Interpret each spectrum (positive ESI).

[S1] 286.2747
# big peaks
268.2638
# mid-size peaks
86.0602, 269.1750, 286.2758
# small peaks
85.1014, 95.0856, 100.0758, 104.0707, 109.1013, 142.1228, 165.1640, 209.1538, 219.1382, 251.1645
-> Likely formula C17H35NO2 ([M+H]+, ion C17H36NO2+). Eluted at 9.4 min.
Annotated peaks: 86.0602 C4H8NO+; 100.0758 C5H10NO+; 104.0707 C4H10NO2+; 109.1013 C8H13+; 142.1228 C8H16NO+; 268.2638 C17H34NO+; 286.2758 C17H36NO2+ (precursor)

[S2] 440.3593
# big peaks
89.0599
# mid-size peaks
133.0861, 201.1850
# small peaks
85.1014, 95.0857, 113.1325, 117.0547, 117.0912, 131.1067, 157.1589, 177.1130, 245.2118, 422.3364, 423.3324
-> Likely formula C22H46O7 ([M+NH4]+, ion C22H50NO7+). Likely class: Organooxygen compounds. Eluted at 10.2 min.
Ranked candidates for C22H46O7 [M+NH4]+: CCCCCCCCOCCOCCOCCOCCOCCOCCOCC 0.10; CCCCCCCCCCOCCOCCOCCOCCOCCOCCO 0.08; something else 0.82
Annotated peaks: 85.1014 C6H13+; 89.0599 C4H9O2+; 95.0857 C7H11+; 113.1325 C8H17+; 117.0547 C5H9O3+; 117.0912 C6H13O2+; 131.1067 C7H15O2+; 133.0861 C6H13O3+; 157.1589 C10H21O+; 177.1130 C8H17O4+; 201.1850 C12H25O2+; 423.3324 C22H47O7+

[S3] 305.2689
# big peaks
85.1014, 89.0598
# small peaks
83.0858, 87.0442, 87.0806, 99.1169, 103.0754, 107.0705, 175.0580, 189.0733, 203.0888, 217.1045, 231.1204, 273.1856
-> Likely formula C17H36O4 ([M+H]+, ion C17H37O4+). Likely class: Organooxygen compounds. Eluted at 10.7 min.
Annotated peaks: 83.0858 C6H11+; 85.1014 C6H13+; 87.0442 C4H7O2+; 87.0806 C5H11O+; 99.1169 C7H15+; 103.0754 C5H11O2+; 107.0705 C4H11O3+

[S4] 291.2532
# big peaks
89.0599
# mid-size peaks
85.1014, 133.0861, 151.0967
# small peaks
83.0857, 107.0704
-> Composition C16H35O4+; not identified further. Likely class: Organooxygen compounds. Eluted at 10.4 min.
Annotated peaks: 85.1014 C6H13+; 107.0704 C4H11O3+; 151.0967 C6H15O4+

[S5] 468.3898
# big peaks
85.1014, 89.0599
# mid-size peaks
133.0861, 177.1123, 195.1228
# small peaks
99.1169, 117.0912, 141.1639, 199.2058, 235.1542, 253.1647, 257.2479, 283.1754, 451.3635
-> Likely formula C24H50O7 ([M+NH4]+, ion C24H54NO7+). Likely class: Organooxygen compounds. Eluted at 10.9 min.
Ranked candidates for C24H50O7 [M+NH4]+: CCCCCCCCCCOCC(C)OCC(C)OCCOCCOCCOCCO (in silico) 0.15; something else 0.85
Annotated peaks: 85.1014 C6H13+; 99.1169 C7H15+; 117.0912 C6H13O2+; 141.1639 C10H21+; 195.1228 C8H19O5+; 199.2058 C13H27O+; 235.1542 C11H23O5+; 253.1647 C11H25O6+; 257.2479 C16H33O2+; 283.1754 C12H27O7+; 451.3635 C24H51O7+

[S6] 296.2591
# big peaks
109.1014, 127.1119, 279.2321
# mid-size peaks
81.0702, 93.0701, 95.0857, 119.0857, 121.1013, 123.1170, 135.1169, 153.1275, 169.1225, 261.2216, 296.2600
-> Composition C18H34NO2+; not identified further. Eluted at 10.2 min.
Annotated peaks: 81.0702 C6H9+; 93.0701 C7H9+; 95.0857 C7H11+; 109.1014 C8H13+; 119.0857 C9H11+; 121.1013 C9H13+; 123.1170 C9H15+; 127.1119 C8H15O+; 135.1169 C10H15+; 153.1275 C10H17O+; 169.1225 C10H17O2+; 261.2216 C18H29O+; 279.2321 C18H31O2+; 296.2600 C18H34NO2+ (precursor)

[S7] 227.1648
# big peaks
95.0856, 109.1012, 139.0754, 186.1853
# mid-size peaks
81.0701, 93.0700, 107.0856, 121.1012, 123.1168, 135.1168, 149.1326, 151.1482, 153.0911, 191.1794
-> Likely formula C13H22O3 ([M+H]+, ion C13H23O3+). Eluted at 9.7 min.
Annotated peaks: 81.0701 C6H9+; 93.0700 C7H9+; 95.0856 C7H11+; 107.0856 C8H11+; 109.1012 C8H13+; 121.1012 C9H13+; 123.1168 C9H15+; 135.1168 C10H15+; 139.0754 C8H11O2+; 149.1326 C11H17+; 151.1482 C11H19+; 153.0911 C9H13O2+

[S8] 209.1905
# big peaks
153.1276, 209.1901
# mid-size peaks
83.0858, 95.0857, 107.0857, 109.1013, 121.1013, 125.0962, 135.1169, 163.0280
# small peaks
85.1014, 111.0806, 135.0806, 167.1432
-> Composition C14H25O+; not identified further. Eluted at 9.5 min.
Annotated peaks: 83.0858 C6H11+; 85.1014 C6H13+; 95.0857 C7H11+; 107.0857 C8H11+; 109.1013 C8H13+; 111.0806 C7H11O+; 121.1013 C9H13+; 125.0962 C8H13O+; 135.1169 C10H15+; 153.1276 C10H17O+; 167.1432 C11H19O+; 209.1901 C14H25O+ (precursor)

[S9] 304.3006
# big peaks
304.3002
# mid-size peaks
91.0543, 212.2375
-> Composition C21H38N+; not identified further. Likely class: Benzene and substituted derivatives. Eluted at 10.2 min.
Annotated peaks: 91.0543 C7H7+; 212.2375 C14H30N+; 304.3002 C21H38N+ (precursor)

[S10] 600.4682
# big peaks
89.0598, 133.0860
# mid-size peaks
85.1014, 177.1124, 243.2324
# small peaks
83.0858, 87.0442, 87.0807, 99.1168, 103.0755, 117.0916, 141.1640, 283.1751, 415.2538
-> Likely formula C30H62O10 ([M+NH4]+, ion C30H66NO10+). Likely class: Organooxygen compounds. Eluted at 10.8 min.
Ranked candidates for C30H62O10 [M+NH4]+: CCCCCCCCCCOCC(C)OCC(C)OCCOCCOCCOCCOCCOCCOCCO 0.51; Polidocanol, CCCCCCCCCCCCOCCOCCOCCOCCOCCOCCOCCOCCOCCO 0.03; something else 0.46
Annotated peaks: 85.1014 C6H13+; 87.0442 C4H7O2+; 87.0807 C5H11O+; 89.0598 C4H9O2+; 103.0755 C5H11O2+; 117.0916 C6H13O2+; 133.0860 C6H13O3+; 177.1124 C8H17O4+; 243.2324 C15H31O2+; 283.1751 C12H27O7+; 415.2538 C18H39O10+

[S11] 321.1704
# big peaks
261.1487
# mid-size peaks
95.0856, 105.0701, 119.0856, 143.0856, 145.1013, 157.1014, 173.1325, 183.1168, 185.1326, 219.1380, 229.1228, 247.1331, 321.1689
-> Likely formula C18H24O5 ([M+H]+, ion C18H25O5+). Eluted at 9.3 min.
Annotated peaks: 95.0856 C7H11+; 105.0701 C8H9+; 119.0856 C9H11+; 143.0856 C11H11+; 145.1013 C11H13+; 157.1014 C12H13+; 173.1325 C13H17+; 183.1168 C14H15+; 185.1326 C14H17+; 219.1380 C14H19O2+; 229.1228 C15H17O2+; 247.1331 C15H19O3+; 261.1487 C16H21O3+; 321.1689 C18H25O5+ (precursor)

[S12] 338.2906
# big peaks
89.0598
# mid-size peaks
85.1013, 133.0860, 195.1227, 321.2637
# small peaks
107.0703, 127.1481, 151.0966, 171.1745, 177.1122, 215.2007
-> Likely formula C17H36O5 ([M+NH4]+, ion C17H40NO5+). Likely class: Organooxygen compounds. Eluted at 10.0 min.
Ranked candidates for C17H36O5 [M+NH4]+: 2-[2-[2-(2-nonoxyethoxy)ethoxy]ethoxy]ethanol, CCCCCCCCCOCCOCCOCCOCCO 0.34; 2-[2-[2-[2-(7-methyloctoxy)ethoxy]ethoxy]ethoxy]ethanol, CC(C)CCCCCCOCCOCCOCCOCCO 0.06; something else 0.60
Annotated peaks: 85.1013 C6H13+; 107.0703 C4H11O3+; 151.0966 C6H15O4+; 195.1227 C8H19O5+; 321.2637 C17H37O5+

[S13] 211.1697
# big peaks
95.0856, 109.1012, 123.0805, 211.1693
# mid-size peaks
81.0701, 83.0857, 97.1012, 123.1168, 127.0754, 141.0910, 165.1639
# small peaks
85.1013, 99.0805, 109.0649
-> Likely formula C13H22O2 ([M+H]+, ion C13H23O2+). Eluted at 10.1 min.
Annotated peaks: 81.0701 C6H9+; 83.0857 C6H11+; 85.1013 C6H13+; 95.0856 C7H11+; 97.1012 C7H13+; 99.0805 C6H11O+; 109.0649 C7H9O+; 109.1012 C8H13+; 123.0805 C8H11O+; 123.1168 C9H15+; 127.0754 C7H11O2+; 141.0910 C8H13O2+; 165.1639 C12H21+; 211.1693 C13H23O2+ (precursor)

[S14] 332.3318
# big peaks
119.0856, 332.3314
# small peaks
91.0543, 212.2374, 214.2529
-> Composition C23H42N+; not identified further. Likely class: Benzene and substituted derivatives. Eluted at 10.5 min.
Annotated peaks: 91.0543 C7H7+; 119.0856 C9H11+; 212.2374 C14H30N+; 332.3314 C23H42N+ (precursor)

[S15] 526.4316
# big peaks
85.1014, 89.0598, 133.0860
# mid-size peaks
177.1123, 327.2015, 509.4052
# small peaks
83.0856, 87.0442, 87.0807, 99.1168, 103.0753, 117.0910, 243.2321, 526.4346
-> Likely formula C27H56O8 ([M+NH4]+, ion C27H60NO8+). Likely class: Organooxygen compounds. Eluted at 10.8 min.
Ranked candidates for C27H56O8 [M+NH4]+: CCCCCCCCCCCCCOCCOCCOCCOCCOCCOCCOCCO 0.19; CCCCCCCCCCCC(C)OCCOCCOCCOCCOCCOCCOCCO (in silico) 0.10; something else 0.71
Annotated peaks: 83.0856 C6H11+; 85.1014 C6H13+; 87.0442 C4H7O2+; 87.0807 C5H11O+; 99.1168 C7H15+; 103.0753 C5H11O2+; 117.0910 C6H13O2+; 243.2321 C15H31O2+; 327.2015 C14H31O8+; 509.4052 C27H57O8+; 526.4346 C27H60NO8+ (precursor)

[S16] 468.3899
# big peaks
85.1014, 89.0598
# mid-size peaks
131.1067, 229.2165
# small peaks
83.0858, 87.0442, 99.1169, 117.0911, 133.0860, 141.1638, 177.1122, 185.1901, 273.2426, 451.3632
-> Likely formula C24H50O7 ([M+NH4]+, ion C24H54NO7+). Likely class: Organooxygen compounds. Eluted at 10.8 min.
Annotated peaks: 83.0858 C6H11+; 85.1014 C6H13+; 87.0442 C4H7O2+; 99.1169 C7H15+; 117.0911 C6H13O2+; 131.1067 C7H15O2+; 141.1638 C10H21+; 185.1901 C12H25O+; 229.2165 C14H29O2+; 451.3632 C24H51O7+

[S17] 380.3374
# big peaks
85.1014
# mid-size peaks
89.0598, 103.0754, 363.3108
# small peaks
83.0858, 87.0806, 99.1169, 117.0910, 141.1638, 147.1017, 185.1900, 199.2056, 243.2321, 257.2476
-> Likely formula C20H42O5 ([M+NH4]+, ion C20H46NO5+). Likely class: Organooxygen compounds. Eluted at 10.9 min.
Ranked candidates for C20H42O5 [M+NH4]+: 3,6,9,12-Tetraoxatetracosan-1-ol, CCCCCCCCCCCCOCCOCCOCCOCCO 0.09; CCCCCCCCCCOCCCOCCCOCCOCCO (in silico) 0.05; CCCCCCCCCCOCC(C)OCC(C)OCCOCCO (in silico) 0.05; something else 0.81
Annotated peaks: 83.0858 C6H11+; 85.1014 C6H13+; 87.0806 C5H11O+; 99.1169 C7H15+; 103.0754 C5H11O2+; 117.0910 C6H13O2+; 141.1638 C10H21+; 147.1017 C7H15O3+; 185.1900 C12H25O+; 199.2056 C13H27O+; 363.3108 C20H43O5+

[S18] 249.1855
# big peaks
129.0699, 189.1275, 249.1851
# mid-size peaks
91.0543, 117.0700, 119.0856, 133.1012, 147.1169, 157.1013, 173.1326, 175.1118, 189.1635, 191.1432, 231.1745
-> Composition C16H25O2+; not identified further. Eluted at 9.7 min.
Annotated peaks: 91.0543 C7H7+; 117.0700 C9H9+; 119.0856 C9H11+; 129.0699 C10H9+; 133.1012 C10H13+; 147.1169 C11H15+; 173.1326 C13H17+; 175.1118 C12H15O+; 189.1275 C13H17O+; 189.1635 C14H21+; 191.1432 C13H19O+; 231.1745 C16H23O+; 249.1851 C16H25O2+ (precursor)

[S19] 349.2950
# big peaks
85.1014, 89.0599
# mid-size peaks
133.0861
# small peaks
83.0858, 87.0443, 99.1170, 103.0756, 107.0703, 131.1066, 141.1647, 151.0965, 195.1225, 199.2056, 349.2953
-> Composition C19H41O5+; not identified further. Likely class: Organooxygen compounds. Eluted at 10.7 min.
Annotated peaks: 83.0858 C6H11+; 85.1014 C6H13+; 99.1170 C7H15+; 103.0756 C5H11O2+; 141.1647 C10H21+; 151.0965 C6H15O4+; 195.1225 C8H19O5+; 349.2953 C19H41O5+ (precursor)

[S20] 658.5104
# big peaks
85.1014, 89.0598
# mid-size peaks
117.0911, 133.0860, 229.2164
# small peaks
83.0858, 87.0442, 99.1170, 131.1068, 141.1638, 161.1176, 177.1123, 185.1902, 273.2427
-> Likely formula C33H68O11 ([M+NH4]+, ion C33H72NO11+). Likely class: Organooxygen compounds. Eluted at 10.8 min.
Ranked candidates for C33H68O11 [M+NH4]+: CCCCCCCCCCOCC(C)OCC(C)OCC(C)OCCOCCOCCOCCOCCOCCOCCO 0.47; C13-Alcohol-10-ethoxylate, CCCCCCCCCCCCCOCCOCCOCCOCCOCCOCCOCCOCCOCCOCCO 0.03; something else 0.50
Annotated peaks: 83.0858 C6H11+; 85.1014 C6H13+; 87.0442 C4H7O2+; 89.0598 C4H9O2+; 99.1170 C7H15+; 117.0911 C6H13O2+; 131.1068 C7H15O2+; 133.0860 C6H13O3+; 141.1638 C10H21+; 161.1176 C8H17O3+; 177.1123 C8H17O4+; 185.1902 C12H25O+; 229.2164 C14H29O2+; 273.2427 C16H33O3+

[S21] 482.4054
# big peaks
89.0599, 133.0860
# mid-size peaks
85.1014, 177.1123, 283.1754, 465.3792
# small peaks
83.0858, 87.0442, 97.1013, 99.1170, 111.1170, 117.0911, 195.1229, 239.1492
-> Likely formula C25H52O7 ([M+NH4]+, ion C25H56NO7+). Likely class: Organooxygen compounds. Eluted at 10.9 min.
Ranked candidates for C25H52O7 [M+NH4]+: CCCCCCCCCCCCCOCCOCCOCCOCCOCCOCCO 0.30; CC(C)CCCCCCCCCCOCCOCCOCCOCCOCCOCCO 0.09; something else 0.61
Annotated peaks: 85.1014 C6H13+; 87.0442 C4H7O2+; 99.1170 C7H15+; 111.1170 C8H15+; 117.0911 C6H13O2+; 195.1229 C8H19O5+; 239.1492 C10H23O6+; 283.1754 C12H27O7+; 465.3792 C25H53O7+

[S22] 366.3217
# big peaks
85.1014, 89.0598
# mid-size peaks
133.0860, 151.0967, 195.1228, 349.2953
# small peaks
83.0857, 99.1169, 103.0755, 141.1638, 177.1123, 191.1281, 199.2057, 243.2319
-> Likely formula C19H40O5 ([M+NH4]+, ion C19H44NO5+). Likely class: Organooxygen compounds. Eluted at 10.7 min.
Annotated peaks: 85.1014 C6H13+; 99.1169 C7H15+; 103.0755 C5H11O2+; 141.1638 C10H21+; 151.0967 C6H15O4+; 191.1281 C9H19O4+; 195.1228 C8H19O5+; 199.2057 C13H27O+; 349.2953 C19H41O5+

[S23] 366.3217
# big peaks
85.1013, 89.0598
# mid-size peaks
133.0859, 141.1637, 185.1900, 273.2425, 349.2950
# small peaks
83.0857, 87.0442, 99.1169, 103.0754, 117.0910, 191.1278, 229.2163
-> Likely formula C19H40O5 ([M+NH4]+, ion C19H44NO5+). Likely class: Organooxygen compounds. Eluted at 10.6 min.
Annotated peaks: 83.0857 C6H11+; 85.1013 C6H13+; 87.0442 C4H7O2+; 99.1169 C7H15+; 103.0754 C5H11O2+; 117.0910 C6H13O2+; 141.1637 C10H21+; 185.1900 C12H25O+; 191.1278 C9H19O4+; 273.2425 C16H33O3+; 349.2950 C19H41O5+

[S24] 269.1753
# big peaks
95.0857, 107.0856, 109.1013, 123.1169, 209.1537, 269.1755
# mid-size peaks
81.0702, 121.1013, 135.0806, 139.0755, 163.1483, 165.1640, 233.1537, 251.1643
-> Composition C15H25O4+; not identified further. Eluted at 9.5 min.
Annotated peaks: 81.0702 C6H9+; 95.0857 C7H11+; 107.0856 C8H11+; 109.1013 C8H13+; 121.1013 C9H13+; 123.1169 C9H15+; 135.0806 C9H11O+; 139.0755 C8H11O2+; 163.1483 C12H19+; 165.1640 C12H21+; 209.1537 C13H21O2+; 233.1537 C15H21O2+; 251.1643 C15H23O3+; 269.1755 C15H25O4+ (precursor)

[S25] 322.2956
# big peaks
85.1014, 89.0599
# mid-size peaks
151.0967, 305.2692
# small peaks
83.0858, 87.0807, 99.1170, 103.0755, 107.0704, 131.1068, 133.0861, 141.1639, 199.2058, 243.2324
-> Likely formula C17H36O4 ([M+NH4]+, ion C17H40NO4+). Likely class: Organooxygen compounds. Eluted at 10.7 min.
Ranked candidates for C17H36O4 [M+NH4]+: 2-[2-(2-undecoxyethoxy)ethoxy]ethanol, CCCCCCCCCCCOCCOCCOCCO 0.21; something else 0.79
Annotated peaks: 83.0858 C6H11+; 85.1014 C6H13+; 87.0807 C5H11O+; 99.1170 C7H15+; 103.0755 C5H11O2+; 107.0704 C4H11O3+; 141.1639 C10H21+; 151.0967 C6H15O4+; 243.2324 C15H31O2+; 305.2692 C17H37O4+

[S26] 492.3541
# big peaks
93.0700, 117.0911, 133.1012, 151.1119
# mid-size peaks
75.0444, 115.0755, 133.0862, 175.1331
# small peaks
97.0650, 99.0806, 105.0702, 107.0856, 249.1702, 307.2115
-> Likely formula C25H46O8 ([M+NH4]+, ion C25H50NO8+). Eluted at 9.3 min.
Annotated peaks: 75.0444 C3H7O2+; 93.0700 C7H9+; 97.0650 C6H9O+; 99.0806 C6H11O+; 105.0702 C8H9+; 107.0856 C8H11+; 115.0755 C6H11O2+; 117.0911 C6H13O2+; 133.0862 C6H13O3+; 133.1012 C10H13+; 151.1119 C10H15O+; 175.1331 C9H19O3+; 249.1702 C12H25O5+; 307.2115 C15H31O6+

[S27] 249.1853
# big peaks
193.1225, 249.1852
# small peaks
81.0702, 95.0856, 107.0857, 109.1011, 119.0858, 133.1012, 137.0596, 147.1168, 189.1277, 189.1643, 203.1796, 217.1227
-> Likely formula C16H24O2 ([M+H]+, ion C16H25O2+). Eluted at 10.4 min.
Annotated peaks: 81.0702 C6H9+; 95.0856 C7H11+; 107.0857 C8H11+; 109.1011 C8H13+; 119.0858 C9H11+; 133.1012 C10H13+; 137.0596 C8H9O2+; 147.1168 C11H15+; 189.1277 C13H17O+; 189.1643 C14H21+; 193.1225 C12H17O2+; 203.1796 C15H23+; 249.1852 C16H25O2+ (precursor)

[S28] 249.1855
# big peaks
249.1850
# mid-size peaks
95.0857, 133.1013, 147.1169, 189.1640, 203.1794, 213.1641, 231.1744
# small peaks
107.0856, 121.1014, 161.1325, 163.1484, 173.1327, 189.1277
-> Composition C16H25O2+; not identified further. Eluted at 10.0 min.
Annotated peaks: 95.0857 C7H11+; 107.0856 C8H11+; 121.1014 C9H13+; 133.1013 C10H13+; 147.1169 C11H15+; 161.1325 C12H17+; 163.1484 C12H19+; 173.1327 C13H17+; 189.1277 C13H17O+; 189.1640 C14H21+; 203.1794 C15H23+; 213.1641 C16H21+; 231.1744 C16H23O+; 249.1850 C16H25O2+ (precursor)

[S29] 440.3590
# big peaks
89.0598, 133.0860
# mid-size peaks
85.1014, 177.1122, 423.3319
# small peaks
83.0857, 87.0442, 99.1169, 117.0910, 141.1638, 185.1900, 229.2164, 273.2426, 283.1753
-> Likely formula C22H46O7 ([M+NH4]+, ion C22H50NO7+). Likely class: Organooxygen compounds. Eluted at 10.3 min.
Ranked candidates for C22H46O7 [M+NH4]+: CCCCCCCCCCOCCOCCOCCOCCOCCOCCO 0.45; CC(C)CCCCCCCOCCOCCOCCOCCOCCOCCO 0.06; something else 0.49
Annotated peaks: 85.1014 C6H13+; 89.0598 C4H9O2+; 133.0860 C6H13O3+; 177.1122 C8H17O4+; 229.2164 C14H29O2+; 283.1753 C12H27O7+; 423.3319 C22H47O7+

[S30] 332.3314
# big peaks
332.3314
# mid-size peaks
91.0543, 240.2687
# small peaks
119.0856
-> Composition C23H42N+; not identified further. Likely class: Benzene and substituted derivatives. Eluted at 10.6 min.
Annotated peaks: 91.0543 C7H7+; 119.0856 C9H11+; 240.2687 C16H34N+; 332.3314 C23H42N+ (precursor)

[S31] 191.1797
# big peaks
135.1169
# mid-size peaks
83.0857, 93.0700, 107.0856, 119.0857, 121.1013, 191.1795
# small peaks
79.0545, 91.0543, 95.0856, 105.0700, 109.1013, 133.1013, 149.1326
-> Composition C14H23+; not identified further. Possibly formed in the source. Eluted at 9.7 min.
Annotated peaks: 79.0545 C6H7+; 83.0857 C6H11+; 91.0543 C7H7+; 93.0700 C7H9+; 95.0856 C7H11+; 105.0700 C8H9+; 107.0856 C8H11+; 109.1013 C8H13+; 119.0857 C9H11+; 121.1013 C9H13+; 133.1013 C10H13+; 135.1169 C10H15+; 149.1326 C11H17+; 191.1795 C14H23+ (precursor)

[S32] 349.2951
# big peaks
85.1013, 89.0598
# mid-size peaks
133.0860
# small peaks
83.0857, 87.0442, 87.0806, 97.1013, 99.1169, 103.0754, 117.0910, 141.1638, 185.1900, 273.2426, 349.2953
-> Composition C19H41O5+; not identified further. Likely class: Organooxygen compounds. Eluted at 10.6 min.
Annotated peaks: 83.0857 C6H11+; 85.1013 C6H13+; 87.0442 C4H7O2+; 97.1013 C7H13+; 99.1169 C7H15+; 103.0754 C5H11O2+; 117.0910 C6H13O2+; 141.1638 C10H21+; 185.1900 C12H25O+; 349.2953 C19H41O5+ (precursor)

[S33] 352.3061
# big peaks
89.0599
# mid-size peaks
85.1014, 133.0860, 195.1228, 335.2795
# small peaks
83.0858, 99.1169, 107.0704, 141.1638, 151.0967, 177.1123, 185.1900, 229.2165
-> Likely formula C18H38O5 ([M+NH4]+, ion C18H42NO5+). Likely class: Organooxygen compounds. Eluted at 10.4 min.
Ranked candidates for C18H38O5 [M+NH4]+: 2-[2-[2-(2-decoxyethoxy)ethoxy]ethoxy]ethanol, CCCCCCCCCCOCCOCCOCCOCCO 0.37; 2-[2-[2-[2-(8-methylnonoxy)ethoxy]ethoxy]ethoxy]ethanol, CC(C)CCCCCCCOCCOCCOCCOCCO 0.05; something else 0.58
Annotated peaks: 85.1014 C6H13+; 107.0704 C4H11O3+; 151.0967 C6H15O4+; 195.1228 C8H19O5+; 335.2795 C18H39O5+

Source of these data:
Source given for the study: environmental samples
Mass spectrometer: Q Exactive
Preparation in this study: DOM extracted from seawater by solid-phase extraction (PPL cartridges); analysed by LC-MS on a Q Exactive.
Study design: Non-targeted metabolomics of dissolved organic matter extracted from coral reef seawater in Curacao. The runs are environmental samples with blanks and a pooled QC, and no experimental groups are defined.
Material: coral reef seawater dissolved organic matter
Setting: coral reef
Extract: solid-phase extraction (PPL)
Method: Q Exactive LC-MS
Dataset: DOM - Curacao Coral Reef
Repository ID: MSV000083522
